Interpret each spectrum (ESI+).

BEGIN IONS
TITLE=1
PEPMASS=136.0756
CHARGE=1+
53.0390 4 C4H5+
67.0546 4 C5H7+
79.0545 5 C6H7+
81.0700 6 C6H9+
91.0542 17 C7H7+
93.0698 14 C7H9+
95.0489 3 C6H7O+
95.0856 1
107.0855 4
108.0808 7 C7H10N+
109.0649 14 C7H9O+
119.0491 1 C8H7O+
126.0548 6
136.0757 100 precursor
END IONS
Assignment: Ion formula C8H10NO+; adduct and structure open. (p = 1.00). Observed at 170 s.

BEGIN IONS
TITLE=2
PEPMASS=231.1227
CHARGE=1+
55.0548 9 C4H7+
57.0339 8 C3H5O+
69.0703 7 C5H9+
83.0857 100 C6H11+
84.9600 8
93.0698 5 C7H9+
95.0856 6 C7H11+
111.0803 42 C7H11O+
129.0912 9 C7H13O2+
139.0755 7 C8H11O2+
157.0859 20 C8H13O3+
175.0966 60 C8H15O4+
192.9104 9
231.1226 26 precursor
END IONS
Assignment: Ion formula C11H19O5+; adduct and structure open. (p = 0.99). Observed at 153 s.
Structure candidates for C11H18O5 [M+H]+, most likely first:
- 24% 8-(oxiran-2-ylmethoxy)-8-oxooctanoic acid, O=C(O)CCCCCCC(=O)OCC1CO1
- 3% O=C1CCCCCCC(=O)OC(CO)CO1 (in silico)
- 73% other

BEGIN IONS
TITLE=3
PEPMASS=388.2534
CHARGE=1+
87.0441 4
89.0597 100 C4H9O2+
90.0632 2
107.0701 3
133.0858 55 C6H13O3+
177.1121 14 C8H17O4+
283.1750 2
371.2273 14 C16H35O9+
END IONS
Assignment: Octaethylene glycol, OCCOCCOCCOCCOCCOCCOCCOCCO; C16H34O9, [M+NH4]+. No standard was run. Class: Organooxygen compounds. (p = 0.90). Observed at 148 s.
Structure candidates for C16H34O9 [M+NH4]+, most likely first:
- 90% Octaethylene glycol, OCCOCCOCCOCCOCCOCCOCCOCCO
- 10% other

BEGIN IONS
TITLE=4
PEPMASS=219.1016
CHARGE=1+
129.0698 10 C10H9+
131.0854 29 C10H11+
141.0700 16 C11H9+
157.0650 15 C11H9O+
159.0806 22 C11H11O+
164.0705 9
169.0641 9 C12H9O+
174.0675 43 C11H10O2+•
175.0754 5 C11H11O2+
186.0675 5
189.0909 100 C12H13O2+
191.1064 9 C12H15O2+
201.0907 34 C13H13O2+
219.1015 82 precursor
END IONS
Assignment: Ion formula C13H15O3+; adduct and structure open. (p = 1.00). Observed at 169 s.

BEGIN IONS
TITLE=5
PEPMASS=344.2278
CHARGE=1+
88.0779 2
89.0598 100 C4H9O2+
90.0632 3
115.9213 2
133.0858 55 C6H13O3+
177.1119 11 C8H17O4+
327.2014 19 C14H31O8+
END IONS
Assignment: heptaethylene glycol, OCCOCCOCCOCCOCCOCCOCCO; C14H30O8, [M+NH4]+. No standard was run. Class: Organooxygen compounds. (p = 0.96). Observed at 135 s.
Structure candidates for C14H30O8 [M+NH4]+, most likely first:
- 96% heptaethylene glycol, OCCOCCOCCOCCOCCOCCOCCO
- 4% other

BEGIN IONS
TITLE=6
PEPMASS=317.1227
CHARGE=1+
81.0337 14 C5H5O+
102.0912 36
153.0545 15 C8H9O3+
167.0700 45 C9H11O3+
178.0634 11 C10H10O3+•
182.0574 45 C9H10O4+•
185.0809 42 C9H13O4+
194.0574 100 C10H10O4+•
197.0810 72 C10H13O4+
209.0810 60 C11H13O4+
221.0811 8 C12H13O4+
227.0916 24 C11H15O5+
235.0941 9
263.0917 25 C14H15O5+
END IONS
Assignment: Likely formula C14H20O8 ([M+H]+, ion C14H21O8+). (p = 0.94). Observed at 133 s.

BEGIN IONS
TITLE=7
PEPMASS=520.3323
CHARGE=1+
87.0444 9 C4H7O2+
89.0597 100 C4H9O2+
133.0859 58 C6H13O3+
177.1124 13 C8H17O4+
END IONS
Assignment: Neutral formula C22H46O12 ([M+NH4]+); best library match undecaethylene glycol, SMILES OCCOCCOCCOCCOCCOCCOCCOCCOCCOCCOCCO. Belongs to Organic oxygen compounds > Organooxygen compounds. Observed at 172 s.

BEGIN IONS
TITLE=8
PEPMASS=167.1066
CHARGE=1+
79.0544 34 C6H7+
81.0699 6 C6H9+
84.9598 85
93.0698 24 C7H9+
102.9699 11
105.0699 6 C8H9+
107.0492 6 C7H7O+
107.0856 100 C8H11+
109.0648 37 C7H9O+
120.9810 11
121.1011 31 C9H13+
131.0853 24 C10H11+
149.0961 90 C10H13O+
167.1062 49 precursor
END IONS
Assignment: Ion formula C10H15O2+; adduct and structure open. (p = 1.00). Observed at 163 s.

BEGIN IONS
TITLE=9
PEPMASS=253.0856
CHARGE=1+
93.0700 6
121.0648 18 C8H9O+
179.0704 7
179.0856 21 C14H11+
199.1119 5
207.0642 6
207.0810 31 C15H11O+
211.0755 66 C14H11O2+
211.0959 14
217.1227 19
225.0913 5 C15H13O2+
235.0754 100 C16H11O2+
236.0785 6
253.0855 97 precursor
END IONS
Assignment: Ion formula C16H13O3+; adduct and structure open. (p = 1.00). Observed at 175 s.

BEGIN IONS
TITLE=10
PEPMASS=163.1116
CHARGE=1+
67.0545 7 C5H7+
79.0544 18 C6H7+
81.0698 8 C6H9+
93.0699 20 C7H9+
107.0854 23 C8H11+
116.9657 7
117.0696 8 C9H9+
119.0855 29 C9H11+
121.1009 11 C9H13+
135.1167 33 C10H15+
136.0759 19
139.9823 16
145.1012 21 C11H13+
163.1115 100 precursor
END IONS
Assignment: Ion formula C11H15O+; adduct and structure open. (p = 1.00). Observed at 162 s.

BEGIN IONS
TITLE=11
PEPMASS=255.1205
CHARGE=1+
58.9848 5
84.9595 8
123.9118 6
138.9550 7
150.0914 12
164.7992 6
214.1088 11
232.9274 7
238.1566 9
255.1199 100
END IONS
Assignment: No confident match or formula. Observed at 154 s.

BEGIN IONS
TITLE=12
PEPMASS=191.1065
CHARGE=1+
67.0546 15 C5H7+
91.0543 14 C7H7+
105.0699 12 C8H9+
107.0855 12 C8H11+
117.0697 14 C9H9+
119.0856 18 C9H11+
121.1011 8 C9H13+
131.0855 76 C10H11+
135.1166 27 C10H15+
145.1010 55 C11H13+
149.0959 37 C10H13O+
163.1117 100 C11H15O+
173.0960 20 C12H13O+
191.1062 81 precursor
END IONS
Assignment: Ion formula C12H15O2+; adduct and structure open. (p = 1.00). Observed at 161 s.

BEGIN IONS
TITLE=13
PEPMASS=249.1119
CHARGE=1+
118.0862 31
129.0703 7 C10H9+
131.0853 17 C10H11+
143.0854 7 C11H11+
157.0643 6 C11H9O+
159.0805 31 C11H11O+
161.0964 6 C11H13O+
187.0756 24 C12H11O2+
189.0903 7 C12H13O2+
192.9107 6
204.0779 16 C12H12O3+•
210.9202 5
231.1019 7 C14H15O3+
249.1119 100 precursor
END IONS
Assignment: Ion formula C14H17O4+; adduct and structure open. (p = 1.00). Observed at 153 s.

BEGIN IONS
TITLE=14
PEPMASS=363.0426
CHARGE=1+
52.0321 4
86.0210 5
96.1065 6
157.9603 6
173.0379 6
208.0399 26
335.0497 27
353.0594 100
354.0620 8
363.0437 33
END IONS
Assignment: Not annotated. Observed at 140 s.

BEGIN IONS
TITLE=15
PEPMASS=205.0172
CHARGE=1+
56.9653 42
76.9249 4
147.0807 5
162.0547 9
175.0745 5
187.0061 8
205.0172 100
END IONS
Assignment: Not annotated. Observed at 160 s.

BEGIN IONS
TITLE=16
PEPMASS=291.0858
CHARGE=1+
88.0198 3
123.0440 45 C7H7O2+
139.0388 100 C7H7O3+
147.0439 24 C9H7O2+
165.0545 17 C9H9O3+
207.0656 11 C11H11O4+
291.0856 5 precursor
END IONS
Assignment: C15H14O6, seen as [M+H]+. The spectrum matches epicatechin, Oc1cc(O)c2c(c1)OC(c1ccc(O)c(O)c1)C(O)C2 (MSI level 2). Alternative with the same formula: 3`,4,4`,5,7-Pentahydroxyflavan (Oc1cc(O)c2c(c1)OC(c1ccc(O)c(O)c1)CC2O). Compound class: Phenylpropanoids and polyketides / Flavonoids. Observed at 118 s.

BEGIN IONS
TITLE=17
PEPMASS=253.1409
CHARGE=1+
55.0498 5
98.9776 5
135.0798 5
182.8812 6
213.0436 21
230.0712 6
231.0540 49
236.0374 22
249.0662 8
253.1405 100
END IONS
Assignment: No annotation. Observed at 163 s.

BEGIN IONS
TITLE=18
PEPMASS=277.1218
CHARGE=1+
223.0754 3 C15H11O2+
231.0806 4 C17H11O+
231.1157 6
235.0752 11 C16H11O2+
236.0824 3 C16H12O2+•
244.0874 2
247.0750 2 C17H11O2+
248.0835 5 C17H12O2+•
249.0905 20 C17H13O2+
249.1270 4 C18H17O+
259.1112 19 C19H15O+
262.0984 5 C18H14O2+•
263.1061 3 C18H15O2+
277.1218 100 precursor
END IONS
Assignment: Ion formula C19H17O2+; adduct and structure open. (p = 1.00). Observed at 175 s.

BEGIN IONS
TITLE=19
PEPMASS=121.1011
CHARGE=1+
53.0391 3
55.0547 3
67.0546 33 C5H7+
79.0544 74 C6H7+
91.0542 14 C7H7+
93.0699 100 C7H9+
94.0731 4
95.0490 3
97.0076 4
103.0541 12
105.0697 5 C8H9+
116.9662 4
121.1011 96 precursor
END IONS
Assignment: Ion formula C9H13+; adduct and structure open. (p = 1.00). Observed at 161 s.

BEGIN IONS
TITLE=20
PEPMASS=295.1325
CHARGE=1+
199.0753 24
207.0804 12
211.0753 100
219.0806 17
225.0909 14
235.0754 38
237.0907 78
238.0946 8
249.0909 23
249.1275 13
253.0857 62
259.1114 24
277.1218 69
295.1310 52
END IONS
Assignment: No annotation. Observed at 174 s.

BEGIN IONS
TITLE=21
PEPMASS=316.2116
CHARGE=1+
62.0602 3
81.0701 4 C6H9+
84.0811 3
101.1334 2
102.0913 100 C5H12NO+
105.9592 3
115.0393 3
123.1168 22 C9H15+
316.2112 35 precursor
END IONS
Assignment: Likely formula C16H29NO5 ([M+H]+, ion C16H30NO5+). Class: Fatty Acyls. (p = 0.90). Observed at 122 s.
Structure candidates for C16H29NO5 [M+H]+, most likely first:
- 11% COC(=O)CCC(=O)OCCN1C(C)(C)CC(O)CC1(C)C
- 3% CC1(C)CC(OC(=O)CCCC(=O)O)CC(C)(C)N1CCO (in silico)
- 3% COC(=O)CCC(=O)OC1CC(C)(C)N(CCO)C(C)(C)C1 (in silico)
- 83% other

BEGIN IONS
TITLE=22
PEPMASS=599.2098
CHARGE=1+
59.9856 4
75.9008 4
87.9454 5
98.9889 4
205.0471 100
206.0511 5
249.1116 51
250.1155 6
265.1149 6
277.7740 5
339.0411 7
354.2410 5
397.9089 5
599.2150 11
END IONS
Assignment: Not annotated. Observed at 177 s.

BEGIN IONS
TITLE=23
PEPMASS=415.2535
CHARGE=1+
87.0442 5 C4H7O2+
89.0598 100 C4H9O2+
133.0859 48 C6H13O3+
177.1119 10 C8H17O4+
216.1228 6
END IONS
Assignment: Nonaethylene glycol, OCCOCCOCCOCCOCCOCCOCCOCCOCCO; C18H38O10, [M+H]+. No standard was run. Class: Organooxygen compounds. (p = 0.92). Observed at 158 s.
Structure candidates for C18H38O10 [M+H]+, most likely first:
- 92% Nonaethylene glycol, OCCOCCOCCOCCOCCOCCOCCOCCOCCO
- 8% other

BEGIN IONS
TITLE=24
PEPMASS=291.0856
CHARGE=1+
52.9080 3
62.8935 3
119.0481 5
123.0439 54 C7H7O2+
139.0388 100 C7H7O3+
139.8278 4
147.0440 19 C9H7O2+
165.0546 18 C9H9O3+
207.0652 7 C11H11O4+
END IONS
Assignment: Level 2: epicatechin | C15H14O6 | [M+H]+ | Oc1cc(O)c2c(c1)OC(c1ccc(O)c(O)c1)C(O)C2 Could also be 3`,4,4`,5,7-Pentahydroxyflavan (Oc1cc(O)c2c(c1)OC(c1ccc(O)c(O)c1)CC2O). (Phenylpropanoids and polyketides > Flavonoids). Observed at 88 s.

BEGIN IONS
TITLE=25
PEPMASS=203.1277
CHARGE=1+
55.0548 22 C4H7+
57.0339 10 C3H5O+
69.0701 8 C5H9+
83.0856 100 C6H11+
91.0541 6 C7H7+
93.0702 11 C7H9+
107.0493 10 C7H7O+
108.0529 5
111.0804 20 C7H11O+
129.0906 6 C7H13O2+
192.1844 5
203.1276 21 precursor
END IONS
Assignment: Ion formula C10H19O4+; adduct and structure open. (p = 1.00). Observed at 129 s.
Structure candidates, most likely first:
- 11% O=C(CCCCCCO)OCC(O)CO as [M+H-H2O]+ (in silico)
- 4% 2,3-dihydroxypropyl hept-4-enoate, CCC=CCCC(=O)OCC(O)CO as [M+H]+
- 85% other

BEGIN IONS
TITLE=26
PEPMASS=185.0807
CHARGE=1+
51.9584 2
84.9598 6
86.0967 3
88.0838 3
110.0365 5
125.0597 51 C7H9O2+
134.8228 3
153.0545 100 C8H9O3+
154.0625 33 C8H10O3+•
170.0577 4
185.0808 30 precursor
END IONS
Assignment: C9H12O4, seen as [M+H]+. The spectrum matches 3,4,5-Trimethoxyphenol, O(C)c1cc(O)cc(OC)c1OC (MSI level 2). Class: Benzenoids > Phenols. Observed at 119 s.

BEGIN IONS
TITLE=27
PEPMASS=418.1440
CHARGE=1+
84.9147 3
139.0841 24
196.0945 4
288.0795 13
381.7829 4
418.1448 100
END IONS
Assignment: No annotation. Observed at 153 s.

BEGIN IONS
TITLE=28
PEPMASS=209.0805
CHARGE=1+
83.0493 7 C5H7O+
121.0649 5 C8H9O+
149.0596 19 C9H9O2+
149.0956 5
151.0761 5 C9H11O2+
163.0396 4
166.0628 37 C9H10O3+•
167.1427 6
178.0624 100 C10H10O3+•
179.0339 16 C9H7O4+
181.0858 21 C10H13O3+
194.0575 39 C10H10O4+•
203.9385 4
209.0804 55 precursor
END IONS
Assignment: Ion formula C11H13O4+; adduct and structure open. (p = 0.99). Observed at 131 s.

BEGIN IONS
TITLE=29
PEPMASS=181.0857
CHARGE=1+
95.0491 59 C6H7O+
99.0439 48 C5H7O2+
107.0852 16 C8H11+
116.9659 14
121.0647 18 C8H9O+
121.1011 13
123.0804 16 C8H11O+
135.0805 69 C9H11O+
135.0904 16
139.9824 20
153.0908 18 C9H13O2+
163.0753 57 C10H11O2+
163.0873 14
181.0847 100 precursor
END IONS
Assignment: Ion formula C10H13O3+; adduct and structure open. (p = 1.00). Observed at 127 s.

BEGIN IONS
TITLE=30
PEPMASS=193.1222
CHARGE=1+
58.0655 6
91.0542 9 C7H7+
93.0700 2
105.0699 14 C8H9+
131.0856 5 C10H11+
133.1012 100 C10H13+
134.1045 2
135.0438 20 C8H7O2+
135.0810 4
147.1167 14 C11H15+
151.1116 3
175.1119 11 C12H15O+
193.1225 25 precursor
END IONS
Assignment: Ion formula C12H17O2+; adduct and structure open. (p = 1.00). Observed at 156 s.
Structure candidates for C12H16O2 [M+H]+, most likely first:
- 13% CC(=O)OC1CC2CC1C1CC=CC21
- 6% C=C(C)C1C=CC2(C)OC(=O)CC2C1
- 81% other

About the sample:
Organism or sample type: Homo sapiens
Instrument: Q Exactive
Time: visit 1
Material: stool
Extract: ethanol-water (9:1)
Treatment: baseline (normal sleep)
Method: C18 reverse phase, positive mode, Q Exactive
Data set: ONR Primary - Stool
